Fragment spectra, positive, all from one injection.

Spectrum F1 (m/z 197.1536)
mz: 55.0551; rel: 79; annotation: C4H7+
mz: 57.0707; rel: 178; annotation: C4H9+
mz: 67.0551; rel: 190; annotation: C5H7+
mz: 69.0707; rel: 1000; annotation: C5H9+
mz: 70.9586; rel: 81
mz: 81.0705; rel: 795; annotation: C6H9+
mz: 93.0701; rel: 83; annotation: C7H9+
mz: 95.0860; rel: 932; annotation: C7H11+
mz: 105.0703; rel: 83; annotation: C8H9+ (loss of C4H12O2)
mz: 107.0860; rel: 151; annotation: C8H11+ (loss of C4H10O2)
mz: 109.1016; rel: 159; annotation: C8H13+ (loss of C4H8O2)
mz: 133.1014; rel: 135; annotation: C10H13+ (loss of C2H8O2)
mz: 135.1167; rel: 82; annotation: C10H15+ (loss of C2H6O2)
mz: 137.1326; rel: 627; annotation: C10H17+ (loss of C2H4O2)
mz: 141.0698; rel: 91
mz: 150.9689; rel: 216
mz: 155.0855; rel: 131
mz: 167.0859; rel: 129
mz: 169.1008; rel: 172
mz: 173.9850; rel: 169
mz: 179.1068; rel: 171
mz: 182.1093; rel: 211
Best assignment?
Composition C12H21O2+; not identified further. (p = 1.00). Collision energy 27.5.

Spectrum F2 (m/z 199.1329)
mz: 57.0336; rel: 66; annotation: C3H5O+
mz: 71.0491; rel: 241; annotation: C4H7O+
mz: 74.0963; rel: 64
mz: 79.0549; rel: 166; annotation: C6H7+
mz: 81.0697; rel: 260; annotation: C6H9+
mz: 91.0547; rel: 120; annotation: C7H7+
mz: 93.0704; rel: 584; annotation: C7H9+
mz: 98.9759; rel: 71
mz: 105.0703; rel: 104; annotation: C8H9+ (loss of C3H10O3)
mz: 107.0859; rel: 182; annotation: C8H11+ (loss of C3H8O3)
mz: 109.0651; rel: 179; annotation: C7H9O+ (loss of C4H10O2)
mz: 119.0858; rel: 192; annotation: C9H11+ (loss of C2H8O3)
mz: 121.1014; rel: 703; annotation: C9H13+ (loss of C2H6O3)
mz: 123.0806; rel: 174; annotation: C8H11O+ (loss of C3H8O2)
mz: 127.0755; rel: 75; annotation: C7H11O2+ (loss of C4H8O)
mz: 134.9966; rel: 73
mz: 135.1169; rel: 111; annotation: C10H15+ (loss of CH2O2 + H2O)
mz: 139.0754; rel: 94; annotation: C8H11O2+ (loss of C3H8O)
mz: 145.1012; rel: 353; annotation: C11H13+ (loss of 3 H2O)
mz: 161.0294; rel: 112
mz: 163.1117; rel: 1000; annotation: C11H15O+ (loss of 2 H2O)
mz: 181.1223; rel: 977; annotation: C11H17O2+ (loss of H2O)
Best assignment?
Ion C11H19O3+, likely [M+H]+ of C11H18O3; structure open. (p = 0.85). Collision energy 27.5.

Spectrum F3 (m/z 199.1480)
mz: 55.0551; rel: 18; annotation: C4H7+
mz: 69.0707; rel: 20; annotation: C5H9+
mz: 74.0971; rel: 18
mz: 91.0548; rel: 23; annotation: C7H7+
mz: 105.0702; rel: 39; annotation: C8H9+ (loss of C7H10)
mz: 119.0858; rel: 41; annotation: C9H11+ (loss of C6H8)
mz: 128.0623; rel: 63; annotation: C10H8+•
mz: 129.0700; rel: 95; annotation: C10H9+ (loss of C5H10)
mz: 141.0698; rel: 71; annotation: C11H9+ (loss of C4H10)
mz: 142.0778; rel: 158; annotation: C11H10+•
mz: 143.0855; rel: 256; annotation: C11H11+ (loss of C4H8)
mz: 155.0855; rel: 100; annotation: C12H11+ (loss of C3H8)
mz: 156.0934; rel: 303; annotation: C12H12+•
mz: 157.1012; rel: 416; annotation: C12H13+ (loss of C3H6)
mz: 166.0779; rel: 30
mz: 169.1013; rel: 133; annotation: C13H13+ (loss of C2H6)
mz: 170.1091; rel: 124; annotation: C13H14+•
mz: 171.1168; rel: 386; annotation: C13H15+ (loss of C2H4)
mz: 181.1012; rel: 85
mz: 184.0888; rel: 77
mz: 184.1248; rel: 226; annotation: C14H16+•
mz: 199.1481; rel: 1000; annotation: precursor
What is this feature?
Composition C15H19+; not identified further. (p = 1.00). Collision energy 27.5.

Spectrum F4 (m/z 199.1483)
mz: 55.0551; rel: 58; annotation: C4H7+
mz: 69.0707; rel: 102; annotation: C5H9+
mz: 74.0973; rel: 86
mz: 79.0549; rel: 83; annotation: C6H7+
mz: 91.0549; rel: 132; annotation: C7H7+
mz: 93.0705; rel: 219; annotation: C7H9+
mz: 95.0498; rel: 45
mz: 105.0704; rel: 234; annotation: C8H9+ (loss of C7H10)
mz: 107.0860; rel: 128; annotation: C8H11+ (loss of C7H8)
mz: 119.0859; rel: 271; annotation: C9H11+ (loss of C6H8)
mz: 128.0624; rel: 79; annotation: C10H8+•
mz: 129.0701; rel: 118; annotation: C10H9+ (loss of C5H10)
mz: 142.0777; rel: 189; annotation: C11H10+•
mz: 143.0856; rel: 373; annotation: C11H11+ (loss of C4H8)
mz: 145.1011; rel: 50; annotation: C11H13+ (loss of C4H6)
mz: 156.0936; rel: 132; annotation: C12H12+•
mz: 157.1013; rel: 583; annotation: C12H13+ (loss of C3H6)
mz: 169.1015; rel: 82; annotation: C13H13+ (loss of C2H6)
mz: 170.1091; rel: 70; annotation: C13H14+•
mz: 171.1169; rel: 214; annotation: C13H15+ (loss of C2H4)
mz: 184.1248; rel: 94; annotation: C14H16+•
mz: 199.1483; rel: 1000; annotation: precursor
Best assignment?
Composition C15H19+; not identified further. (p = 1.00). Collision energy 27.5.

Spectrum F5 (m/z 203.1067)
mz: 55.0551; rel: 72; annotation: C4H7+
mz: 67.0551; rel: 101; annotation: C5H7+
mz: 69.0707; rel: 144; annotation: C5H9+
mz: 79.0549; rel: 61; annotation: C6H7+
mz: 81.0705; rel: 206; annotation: C6H9+
mz: 91.0548; rel: 140; annotation: C7H7+
mz: 93.0704; rel: 129; annotation: C7H9+
mz: 95.0860; rel: 273; annotation: C7H11+
mz: 105.0703; rel: 517; annotation: C8H9+ (loss of C5H6O2)
mz: 107.0859; rel: 157; annotation: C8H11+ (loss of C5H4O2)
mz: 109.1016; rel: 250
mz: 119.0858; rel: 389; annotation: C9H11+ (loss of C4H4O2)
mz: 121.1015; rel: 135; annotation: C9H13+ (loss of C4H2O2)
mz: 123.1171; rel: 95
mz: 133.1013; rel: 371; annotation: C10H13+ (loss of C3H2O2)
mz: 145.0648; rel: 507; annotation: C10H9O+ (loss of C3H6O)
mz: 145.1013; rel: 83; annotation: C11H13+ (loss of C2H2O2)
mz: 147.1169; rel: 654; annotation: C11H15+ (loss of C2O2)
mz: 161.0961; rel: 284; annotation: C11H13O+ (loss of C2H2O)
mz: 161.1325; rel: 195
mz: 175.1482; rel: 61
mz: 203.1067; rel: 1000; annotation: precursor
Which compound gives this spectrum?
Composition C13H15O2+; not identified further. (p = 1.00). Collision energy 27.5.

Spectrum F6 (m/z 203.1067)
mz: 67.0551; rel: 199; annotation: C5H7+
mz: 81.0706; rel: 366; annotation: C6H9+
mz: 91.0548; rel: 220; annotation: C7H7+
mz: 93.0704; rel: 193; annotation: C7H9+
mz: 95.0861; rel: 619; annotation: C7H11+
mz: 105.0703; rel: 599; annotation: C8H9+ (loss of C5H6O2)
mz: 107.0860; rel: 384; annotation: C8H11+ (loss of C5H4O2)
mz: 109.1016; rel: 457
mz: 119.0858; rel: 455; annotation: C9H11+ (loss of C4H4O2)
mz: 121.1015; rel: 204; annotation: C9H13+ (loss of C4H2O2)
mz: 128.0623; rel: 197; annotation: C10H8+•
mz: 129.0701; rel: 517; annotation: C10H9+ (loss of C3H6O2)
mz: 133.0650; rel: 204; annotation: C9H9O+ (loss of C4H6O)
mz: 133.1014; rel: 351; annotation: C10H13+ (loss of C3H2O2)
mz: 142.0779; rel: 607; annotation: C11H10+•
mz: 147.1169; rel: 608; annotation: C11H15+ (loss of C2O2)
mz: 157.0650; rel: 270; annotation: C11H9O+ (loss of C2H6O)
mz: 157.1013; rel: 237; annotation: C12H13+ (loss of CH2O2)
mz: 161.1327; rel: 214
mz: 170.0727; rel: 293; annotation: C12H10O+•
mz: 185.0962; rel: 1000; annotation: C13H13O+ (loss of H2O)
mz: 203.1068; rel: 510; annotation: precursor
What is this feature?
Composition C13H15O2+; not identified further. (p = 0.99). Collision energy 27.5.

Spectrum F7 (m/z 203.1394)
mz: 86.0971; rel: 1000; annotation: C5H12N+
What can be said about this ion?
Ion C9H19N2O3+, likely [M+H]+ of C9H18N2O3; structure open. Likely class: Carboxylic acids and derivatives. (p = 0.94). Collision energy 27.5.
Possible structures for C9H18N2O3 [M+H]+ (probability): Ala-Ile, CCC(C)C(NC(=O)C(C)N)C(=O)O: 0.23; Ala-Leu, CC(C)CC(NC(=O)C(C)N)C(=O)O: 0.04; other: 0.73

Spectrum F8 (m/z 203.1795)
mz: 55.0551; rel: 74; annotation: C4H7+
mz: 67.0550; rel: 118; annotation: C5H7+
mz: 69.0707; rel: 199; annotation: C5H9+
mz: 79.0548; rel: 59; annotation: C6H7+
mz: 81.0706; rel: 233; annotation: C6H9+
mz: 83.0861; rel: 36; annotation: C6H11+
mz: 91.0547; rel: 165; annotation: C7H7+
mz: 93.0703; rel: 134; annotation: C7H9+
mz: 95.0861; rel: 306; annotation: C7H11+
mz: 105.0703; rel: 599; annotation: C8H9+ (loss of C7H14)
mz: 107.0859; rel: 204; annotation: C8H11+ (loss of C7H12)
mz: 109.1015; rel: 263; annotation: C8H13+ (loss of C7H10)
mz: 119.0858; rel: 423; annotation: C9H11+ (loss of C6H12)
mz: 121.1014; rel: 143; annotation: C9H13+ (loss of C6H10)
mz: 123.1174; rel: 62; annotation: C9H15+ (loss of C6H8)
mz: 133.1013; rel: 387; annotation: C10H13+ (loss of C5H10)
mz: 145.1015; rel: 76; annotation: C11H13+ (loss of C4H10)
mz: 147.1169; rel: 868; annotation: C11H15+ (loss of C4H8)
mz: 160.1247; rel: 59
mz: 161.1326; rel: 199; annotation: C12H17+ (loss of C3H6)
mz: 175.1483; rel: 80; annotation: C13H19+ (loss of C2H4)
mz: 203.1796; rel: 1000; annotation: precursor
Identity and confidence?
Composition C15H23+; not identified further. (p = 1.00). Collision energy 27.5.

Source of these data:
Source given for the study: Solidago canadensis
MS platform: Q Exactive
Title: Reference metabolome of Solidago canadensis, several tissues, redundant spectra removed
